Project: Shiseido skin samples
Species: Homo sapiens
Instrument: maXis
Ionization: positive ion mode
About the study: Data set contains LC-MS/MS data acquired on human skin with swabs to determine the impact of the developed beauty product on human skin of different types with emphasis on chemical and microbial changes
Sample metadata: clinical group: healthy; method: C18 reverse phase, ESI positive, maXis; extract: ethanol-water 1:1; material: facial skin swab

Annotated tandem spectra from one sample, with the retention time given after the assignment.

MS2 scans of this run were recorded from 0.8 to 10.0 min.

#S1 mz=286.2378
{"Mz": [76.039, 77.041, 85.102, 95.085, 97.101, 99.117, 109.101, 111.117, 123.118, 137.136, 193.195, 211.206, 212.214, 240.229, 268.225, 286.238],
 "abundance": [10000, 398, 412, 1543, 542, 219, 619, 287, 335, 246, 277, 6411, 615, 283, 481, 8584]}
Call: Composition C16H32NO3+; not identified further. Class: Carboxylic acids and derivatives. RT 6.11 min.
Peak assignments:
- m/z 286.238 C16H32NO3+ (precursor)
- m/z 268.225 C16H30NO2+ (H2O lost)
- m/z 211.206 C14H27O+ (C2H5NO2 lost)
- m/z 109.101 C8H13+ (C8H19NO3 lost)
- m/z 97.101 C7H13+ (C9H19NO3 lost)
- m/z 95.085 C7H11+ (C9H21NO3 lost)
- m/z 85.102 C6H13+
- m/z 76.039 C2H6NO2+

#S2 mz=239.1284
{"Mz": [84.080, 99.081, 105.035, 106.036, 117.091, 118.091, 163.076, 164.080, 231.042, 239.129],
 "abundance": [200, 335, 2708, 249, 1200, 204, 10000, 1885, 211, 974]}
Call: Ion C13H19O4+, likely [M+H]+ of C13H18O4; structure open. Class: Benzene and substituted derivatives. RT 4.11 min.
Structure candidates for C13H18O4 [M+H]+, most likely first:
- 1-(2-hydroxypropoxy)propan-2-yl benzoate, CC(O)COCC(C)OC(=O)c1ccccc1: 0.30
- 3-(3-hydroxypropoxy)propyl benzoate, O=C(OCCCOCCCO)c1ccccc1: 0.12
- 2-(2-hydroxypropoxy)propyl benzoate, CC(O)COC(C)COC(=O)c1ccccc1: 0.06
- 1-(1-hydroxypropan-2-yloxy)propan-2-yl benzoate, CC(CO)OCC(C)OC(=O)c1ccccc1: 0.06
- 2-(1-hydroxypropan-2-yloxy)propyl benzoate, CC(CO)OC(C)COC(=O)c1ccccc1: 0.03
- something else: 0.43
Peak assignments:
- m/z 239.129 C13H19O4+ (precursor)
- m/z 163.076 C10H11O2+ (C3H8O2 lost)
- m/z 117.091 C6H13O2+ (C7H6O2 lost)
- m/z 105.035 C7H5O+ (C6H14O3 lost)

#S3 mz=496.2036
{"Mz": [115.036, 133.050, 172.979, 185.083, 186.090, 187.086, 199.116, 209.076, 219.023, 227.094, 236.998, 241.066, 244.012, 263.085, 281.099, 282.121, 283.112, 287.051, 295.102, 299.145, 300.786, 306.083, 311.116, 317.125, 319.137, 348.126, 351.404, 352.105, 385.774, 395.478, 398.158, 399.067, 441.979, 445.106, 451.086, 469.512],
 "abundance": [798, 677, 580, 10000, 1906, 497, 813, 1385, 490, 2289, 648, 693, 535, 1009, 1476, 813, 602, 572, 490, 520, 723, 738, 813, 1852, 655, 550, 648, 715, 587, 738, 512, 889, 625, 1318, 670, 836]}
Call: Composition C20H34NO13+; not identified further. RT 2.24 min.
Peak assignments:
- m/z 352.105 C9H22NO13+ (C11H12 lost)
- m/z 319.137 C14H23O8+ (C6H11NO5 lost)
- m/z 317.125 C14H21O8+ (C6H13NO5 lost)
- m/z 306.083 C11H16NO9+ (C9H18O4 lost)
- m/z 295.102 C11H19O9+
- m/z 282.121 C10H20NO8+
- m/z 186.090 C12H12NO+
- m/z 185.083 C9H13O4+
- m/z 133.050 C5H9O4+

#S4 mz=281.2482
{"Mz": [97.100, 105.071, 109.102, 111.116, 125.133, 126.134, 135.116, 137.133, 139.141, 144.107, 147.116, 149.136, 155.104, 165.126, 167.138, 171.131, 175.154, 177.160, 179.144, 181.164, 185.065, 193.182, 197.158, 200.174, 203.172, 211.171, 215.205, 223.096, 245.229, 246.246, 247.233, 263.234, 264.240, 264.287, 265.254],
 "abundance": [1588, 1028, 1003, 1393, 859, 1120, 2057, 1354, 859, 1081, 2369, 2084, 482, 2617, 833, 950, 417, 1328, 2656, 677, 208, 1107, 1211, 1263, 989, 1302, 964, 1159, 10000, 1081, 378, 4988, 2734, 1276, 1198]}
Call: Composition C18H33O2+; not identified further. RT 7.31 min.
Peak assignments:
- m/z 245.229 C18H29+ (2 H2O lost)
- m/z 211.171 C13H23O2+ (C5H10 lost)
- m/z 179.144 C12H19O+ (C6H14O lost)
- m/z 165.126 C11H17O+ (C7H16O lost)
- m/z 147.116 C11H15+ (C7H18O2 lost)
- m/z 137.133 C10H17+ (C8H16O2 lost)
- m/z 135.116 C10H15+ (C8H18O2 lost)
- m/z 125.133 C9H17+ (C9H16O2 lost)
- m/z 111.116 C8H15+ (C10H18O2 lost)
- m/z 109.102 C8H13+ (C10H20O2 lost)
- m/z 105.071 C8H9+ (C10H24O2 lost)
- m/z 97.100 C7H13+ (C11H20O2 lost)

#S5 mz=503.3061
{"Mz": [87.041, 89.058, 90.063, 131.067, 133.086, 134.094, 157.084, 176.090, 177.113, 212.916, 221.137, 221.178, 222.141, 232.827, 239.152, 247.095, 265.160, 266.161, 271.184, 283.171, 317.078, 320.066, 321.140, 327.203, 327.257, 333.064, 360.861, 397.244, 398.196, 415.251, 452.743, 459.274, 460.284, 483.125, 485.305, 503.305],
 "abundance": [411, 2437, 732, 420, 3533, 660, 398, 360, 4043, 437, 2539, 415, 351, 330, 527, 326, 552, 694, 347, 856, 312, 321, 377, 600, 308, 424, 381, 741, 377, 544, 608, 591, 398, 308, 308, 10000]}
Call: Composition C22H47O12+; not identified further. Class: Organooxygen compounds. RT 2.80 min.
Peak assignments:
- m/z 503.305 C22H47O12+ (precursor)
- m/z 415.251 C18H39O10+ (C4H8O2 lost)
- m/z 397.244 C18H37O9+ (C4H10O3 lost)
- m/z 327.257 C19H35O4+ (C3H12O8 lost)
- m/z 327.203 C14H31O8+ (C8H16O4 lost)
- m/z 265.160 C19H21O+
- m/z 247.095 C14H15O4+
- m/z 239.152 C10H23O6+
- m/z 221.178 C11H25O4+
- m/z 221.137 C10H21O5+
- m/z 177.113 C8H17O4+
- m/z 133.086 C6H13O3+
- m/z 89.058 C4H9O2+

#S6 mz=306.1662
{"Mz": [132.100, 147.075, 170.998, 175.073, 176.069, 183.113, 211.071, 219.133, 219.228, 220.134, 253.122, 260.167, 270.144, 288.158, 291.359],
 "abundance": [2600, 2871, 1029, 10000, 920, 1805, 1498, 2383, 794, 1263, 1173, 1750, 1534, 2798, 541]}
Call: Ion C12H24N3O6+, likely [M+H]+ of C12H23N3O6; structure open. Class: Polypeptides. RT 0.95 min.
Structure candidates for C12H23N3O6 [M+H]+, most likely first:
- Ser-Ser-Leu, CC(C)CC(NC(=O)C(CO)NC(=O)C(N)CO)C(=O)O: 0.15
- Ser-Ser-Ile, CCC(C)C(NC(=O)C(CO)NC(=O)C(N)CO)C(=O)O: 0.12
- something else: 0.73
Peak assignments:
- m/z 288.158 C12H22N3O5+ (H2O lost)
- m/z 270.144 C12H20N3O4+ (2 H2O lost)
- m/z 219.133 C9H19N2O4+ (C3H5NO2 lost)
- m/z 211.071 C9H11N2O4+ (C3H13NO2 lost)
- m/z 183.113 C9H15N2O2+ (C3H9NO4 lost)
- m/z 175.073 C6H11N2O4+ (C6H13NO2 lost)
- m/z 147.075 C5H11N2O3+ (C7H13NO3 lost)

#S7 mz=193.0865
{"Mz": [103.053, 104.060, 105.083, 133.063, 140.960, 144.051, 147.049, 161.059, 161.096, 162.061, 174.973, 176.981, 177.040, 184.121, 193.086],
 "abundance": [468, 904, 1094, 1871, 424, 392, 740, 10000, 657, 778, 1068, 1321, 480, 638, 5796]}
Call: Ion C11H13O3+, likely [M+H]+ of C11H12O3; structure open. RT 2.64 min.
Structure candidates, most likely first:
- Sinapyl alcohol, COc1cc(C=CCO)cc(OC)c1O as [M+H-H2O]+: 0.12
- methyl 3-(2-hydroxy-6-methylphenyl)prop-2-enoate, COC(=O)C=Cc1c(C)cccc1O as [M+H]+: 0.06
- methyl 4-methoxycinnamate, COC(=O)C=Cc1ccc(OC)cc1 as [M+H]+: 0.06
- something else: 0.76
Peak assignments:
- m/z 193.086 C11H13O3+ (precursor)
- m/z 161.059 C10H9O2+ (CH4O lost)
- m/z 133.063 C9H9O+ (C2H4O2 lost)
- m/z 103.053 C8H7+ (C3H6O3 lost)

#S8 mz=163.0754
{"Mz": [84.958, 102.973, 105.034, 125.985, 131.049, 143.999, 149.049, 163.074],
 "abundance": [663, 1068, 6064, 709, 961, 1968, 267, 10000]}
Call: Composition C10H11O2+; not identified further. Possibly formed in the source. RT 4.05 min.
Peak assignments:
- m/z 163.074 C10H11O2+ (precursor)
- m/z 131.049 C9H7O+ (CH4O lost)
- m/z 105.034 C7H5O+ (C3H6O lost)

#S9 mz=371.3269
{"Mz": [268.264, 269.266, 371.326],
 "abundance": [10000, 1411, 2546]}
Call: Composition C21H43N2O3+; not identified further. RT 5.26 min.
Peak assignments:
- m/z 371.326 C21H43N2O3+ (precursor)
- m/z 268.264 C17H34NO+ (C4H9NO2 lost)

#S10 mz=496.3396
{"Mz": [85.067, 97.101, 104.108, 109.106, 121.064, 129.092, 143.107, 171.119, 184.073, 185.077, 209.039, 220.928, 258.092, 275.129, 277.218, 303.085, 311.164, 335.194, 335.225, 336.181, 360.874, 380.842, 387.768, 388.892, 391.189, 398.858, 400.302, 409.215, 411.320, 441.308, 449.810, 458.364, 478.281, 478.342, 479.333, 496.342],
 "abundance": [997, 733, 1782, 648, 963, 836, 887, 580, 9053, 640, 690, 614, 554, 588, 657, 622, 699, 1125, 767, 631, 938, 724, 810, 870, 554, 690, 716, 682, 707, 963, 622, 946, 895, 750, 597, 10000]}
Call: lysophosphatidylcholine; LPC 16:0; C24H50NO7P; [M+H]+. RT 5.90 min.
Peak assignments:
- m/z 496.342 C24H51NO7P+ (precursor)
- m/z 411.320 C21H48O5P+ (C3H3NO2 lost)
- m/z 311.164 C13H28O6P+ (C11H23NO lost)
- m/z 275.129 C9H24O7P+
- m/z 184.073 C5H15NO4P+
- m/z 143.107 C8H15O2+
- m/z 129.092 C7H13O2+
- m/z 121.064 C8H9O+
- m/z 104.108 C5H14NO+
- m/z 97.101 C7H13+
- m/z 85.067 C5H9O+

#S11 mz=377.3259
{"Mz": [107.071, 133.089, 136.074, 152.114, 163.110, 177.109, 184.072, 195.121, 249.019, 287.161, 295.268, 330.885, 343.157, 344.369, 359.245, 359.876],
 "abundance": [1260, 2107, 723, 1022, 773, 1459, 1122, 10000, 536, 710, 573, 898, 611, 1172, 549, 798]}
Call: Composition C21H45O5+; not identified further. Another ion of the same compound would help confirm this. RT 6.94 min.
Peak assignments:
- m/z 195.121 C8H19O5+ (C13H26 lost)
- m/z 163.110 C11H15O+
- m/z 107.071 C4H11O3+

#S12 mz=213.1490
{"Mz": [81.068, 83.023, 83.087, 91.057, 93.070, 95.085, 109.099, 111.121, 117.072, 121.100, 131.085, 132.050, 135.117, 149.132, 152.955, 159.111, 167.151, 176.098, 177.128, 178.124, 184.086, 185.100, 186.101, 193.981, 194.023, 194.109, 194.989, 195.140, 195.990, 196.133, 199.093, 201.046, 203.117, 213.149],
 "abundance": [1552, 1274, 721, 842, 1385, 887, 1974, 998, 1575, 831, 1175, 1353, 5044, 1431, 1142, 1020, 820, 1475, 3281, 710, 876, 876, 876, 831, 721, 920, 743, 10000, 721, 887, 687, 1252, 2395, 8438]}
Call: Composition C12H21O3+; not identified further. RT 4.16 min.
Peak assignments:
- m/z 213.149 C12H21O3+ (precursor)
- m/z 195.140 C12H19O2+ (H2O lost)
- m/z 177.128 C12H17O+ (2 H2O lost)
- m/z 149.132 C11H17+ (CH2O2 + H2O lost)
- m/z 135.117 C10H15+ (C2H6O3 lost)
- m/z 131.085 C10H11+ (C2H10O3 lost)
- m/z 121.100 C9H13+ (C3H8O3 lost)
- m/z 117.072 C9H9+ (C3H12O3 lost)
- m/z 95.085 C7H11+ (C5H10O3 lost)
- m/z 93.070 C7H9+ (C5H12O3 lost)
- m/z 83.087 C6H11+ (C6H10O3 lost)
- m/z 81.068 C6H9+ (C6H12O3 lost)

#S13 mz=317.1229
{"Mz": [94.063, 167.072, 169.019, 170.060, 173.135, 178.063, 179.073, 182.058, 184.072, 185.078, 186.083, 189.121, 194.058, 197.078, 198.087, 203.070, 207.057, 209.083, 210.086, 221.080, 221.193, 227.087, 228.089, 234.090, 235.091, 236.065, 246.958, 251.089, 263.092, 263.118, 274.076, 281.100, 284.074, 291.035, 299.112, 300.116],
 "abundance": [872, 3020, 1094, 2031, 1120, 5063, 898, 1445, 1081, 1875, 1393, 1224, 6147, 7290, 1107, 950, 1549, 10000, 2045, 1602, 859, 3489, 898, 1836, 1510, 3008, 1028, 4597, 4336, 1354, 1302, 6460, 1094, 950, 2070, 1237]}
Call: Composition C14H21O8+; not identified further. Possibly formed in the source. RT 2.29 min.
Peak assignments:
- m/z 299.112 C14H19O7+ (H2O lost)
- m/z 281.100 C14H17O6+ (2 H2O lost)
- m/z 263.092 C14H15O5+ (3 H2O lost)
- m/z 251.089 C13H15O5+ (CH6O3 lost)
- m/z 221.080 C12H13O4+ (C2H8O4 lost)
- m/z 209.083 C11H13O4+ (C3H8O4 lost)
- m/z 203.070 C12H11O3+ (C2H10O5 lost)
- m/z 167.072 C9H11O3+ (C5H10O5 lost)

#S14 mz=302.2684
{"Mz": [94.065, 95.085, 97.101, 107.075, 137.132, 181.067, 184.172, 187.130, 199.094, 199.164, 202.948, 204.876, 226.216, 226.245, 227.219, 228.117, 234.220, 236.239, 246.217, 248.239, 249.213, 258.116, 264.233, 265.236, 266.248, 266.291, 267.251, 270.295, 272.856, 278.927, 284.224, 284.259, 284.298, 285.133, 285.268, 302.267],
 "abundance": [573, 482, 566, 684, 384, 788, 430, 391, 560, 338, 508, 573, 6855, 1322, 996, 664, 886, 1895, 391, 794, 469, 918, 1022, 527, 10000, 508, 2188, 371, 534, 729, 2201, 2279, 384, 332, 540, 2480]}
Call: Ion C17H36NO3+, likely [M+H]+ of C17H35NO3; structure open. RT 4.56 min.
Structure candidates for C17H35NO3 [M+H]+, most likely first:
- 2-(hydroxymethyl)-6-undecylpiperidine-3,4-diol, CCCCCCCCCCCC1CC(O)C(O)C(CO)N1: 0.07
- 2-dodecyl-5-(hydroxymethyl)pyrrolidine-3,4-diol, CCCCCCCCCCCCC1NC(CO)C(O)C1O: 0.06
- something else: 0.87
Peak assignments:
- m/z 302.267 C17H36NO3+ (precursor)
- m/z 284.259 C17H34NO2+ (H2O lost)
- m/z 266.248 C17H32NO+ (2 H2O lost)
- m/z 248.239 C17H30N+ (3 H2O lost)
- m/z 236.239 C16H30N+ (CH6O3 lost)
- m/z 234.220 C16H28N+ (CH8O3 lost)
- m/z 226.216 C14H28NO+ (C3H8O2 lost)
- m/z 184.172 C11H22NO+ (C6H14O2 lost)
- m/z 97.101 C7H13+
- m/z 95.085 C7H11+
- m/z 94.065 C6H8N+

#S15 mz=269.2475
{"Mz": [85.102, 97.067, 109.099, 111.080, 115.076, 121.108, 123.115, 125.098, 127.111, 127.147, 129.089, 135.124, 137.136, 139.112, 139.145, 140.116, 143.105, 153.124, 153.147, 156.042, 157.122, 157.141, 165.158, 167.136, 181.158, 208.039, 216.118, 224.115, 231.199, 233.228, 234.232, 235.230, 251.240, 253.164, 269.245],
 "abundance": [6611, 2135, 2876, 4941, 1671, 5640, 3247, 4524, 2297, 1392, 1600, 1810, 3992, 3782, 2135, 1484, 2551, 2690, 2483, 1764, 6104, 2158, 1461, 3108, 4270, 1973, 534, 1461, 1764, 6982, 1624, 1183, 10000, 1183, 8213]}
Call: Composition C17H33O2+; not identified further. RT 7.42 min.
Structure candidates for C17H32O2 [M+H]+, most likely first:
- 5-tridecyloxolan-2-one, CCCCCCCCCCCCCC1CCC(=O)O1: 0.21
- something else: 0.79
Peak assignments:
- m/z 269.245 C17H33O2+ (precursor)
- m/z 251.240 C17H31O+ (H2O lost)
- m/z 233.228 C17H29+ (2 H2O lost)
- m/z 181.158 C12H21O+ (C5H12O lost)
- m/z 157.122 C9H17O2+ (C8H16 lost)
- m/z 143.105 C8H15O2+ (C9H18 lost)
- m/z 139.112 C9H15O+ (C8H18O lost)
- m/z 127.147 C9H19+ (C8H14O2 lost)
- m/z 127.111 C8H15O+ (C9H18O lost)
- m/z 125.098 C8H13O+ (C9H20O lost)
- m/z 123.115 C9H15+ (C8H18O2 lost)
- m/z 115.076 C6H11O2+ (C11H22 lost)
- m/z 111.080 C7H11O+ (C10H22O lost)
- m/z 85.102 C6H13+ (C11H20O2 lost)

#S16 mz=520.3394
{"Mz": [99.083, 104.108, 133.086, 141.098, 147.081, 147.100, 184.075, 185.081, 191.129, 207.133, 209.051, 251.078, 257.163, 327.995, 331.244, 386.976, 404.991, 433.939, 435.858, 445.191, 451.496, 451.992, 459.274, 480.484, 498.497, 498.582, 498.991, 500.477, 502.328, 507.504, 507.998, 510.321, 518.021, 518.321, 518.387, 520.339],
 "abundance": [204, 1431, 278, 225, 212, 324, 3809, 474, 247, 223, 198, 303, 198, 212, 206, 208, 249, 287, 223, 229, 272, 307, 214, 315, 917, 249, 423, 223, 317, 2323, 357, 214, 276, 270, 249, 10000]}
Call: Lipid: LPC 18:2 (C26H50NO7P, [M+H]+). The chain is known only by its carbons and double bonds. RT 5.69 min.
Peak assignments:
- m/z 520.339 C26H51NO7P+ (precursor)
- m/z 502.328 C26H49NO6P+ (H2O lost)
- m/z 191.129 C9H19O4+
- m/z 185.081 C9H13O4+
- m/z 147.100 C7H15O3+
- m/z 147.081 C10H11O+
- m/z 104.108 C5H14NO+
